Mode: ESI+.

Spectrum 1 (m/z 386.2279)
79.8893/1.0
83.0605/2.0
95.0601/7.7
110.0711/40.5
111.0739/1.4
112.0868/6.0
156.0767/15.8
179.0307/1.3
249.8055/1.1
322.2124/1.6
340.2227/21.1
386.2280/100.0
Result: Ion formula probably C18H32N3O6+. Retention 1.8 min.

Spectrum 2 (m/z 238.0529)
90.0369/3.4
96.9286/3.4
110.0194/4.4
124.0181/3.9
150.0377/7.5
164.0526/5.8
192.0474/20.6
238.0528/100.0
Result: C11H12NO3S+; most likely C11H11NO3S as [M+H]+. No structure assigned. Retention 1.8 min.

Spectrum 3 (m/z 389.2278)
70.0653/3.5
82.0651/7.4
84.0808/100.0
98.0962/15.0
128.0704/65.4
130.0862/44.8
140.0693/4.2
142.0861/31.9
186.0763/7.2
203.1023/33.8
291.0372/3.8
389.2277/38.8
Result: Fragments: 203.1023 C8H15N2O4+, 142.0861 C7H12NO2+, 130.0862 C6H12NO2+, 128.0704 C6H10NO2+, 98.0962 C6H12N+, 84.0808 C5H10N+. C18H33N2O7+; most likely C18H32N2O7 as [M+H]+. No structure assigned. Retention 1.8 min.

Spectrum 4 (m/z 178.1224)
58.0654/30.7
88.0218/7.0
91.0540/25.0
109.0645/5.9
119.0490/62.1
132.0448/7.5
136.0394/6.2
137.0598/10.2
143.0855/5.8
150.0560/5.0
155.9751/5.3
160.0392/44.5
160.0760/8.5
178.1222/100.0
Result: Ion formula C11H16NO+; adduct and structure open. Retention 1.9 min.
Candidates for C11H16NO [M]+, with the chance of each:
  trimethyl(phenacyl)azanium, C[N+](C)(C)CC(=O)c1ccccc1: 52%
  other: 48%

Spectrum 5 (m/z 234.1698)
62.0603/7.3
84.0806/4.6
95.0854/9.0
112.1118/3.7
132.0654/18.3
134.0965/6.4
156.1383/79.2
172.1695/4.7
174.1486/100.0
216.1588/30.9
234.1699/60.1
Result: C11H24NO4+; most likely C11H23NO4 as [M+H]+. No structure assigned. Retention 1.9 min.
Candidates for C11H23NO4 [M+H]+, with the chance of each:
  CCCCCC(O)C(CC(=O)O)NCCO (in silico): 10%
  other: 90%

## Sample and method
Source: Mus musculus
MS platform: Q Exactive
Preparation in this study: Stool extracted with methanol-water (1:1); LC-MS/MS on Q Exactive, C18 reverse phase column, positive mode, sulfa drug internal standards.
Treatment: MV
Latitude and longitude as deposited: 42.06 N, 87.67 W
Sleep: ad libitum
Material: stool
Extract: methanol-water (1:1)
Strain: C57BL/6N
Method: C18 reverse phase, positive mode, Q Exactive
Time: surgery
Title: ONR Primary - Stool
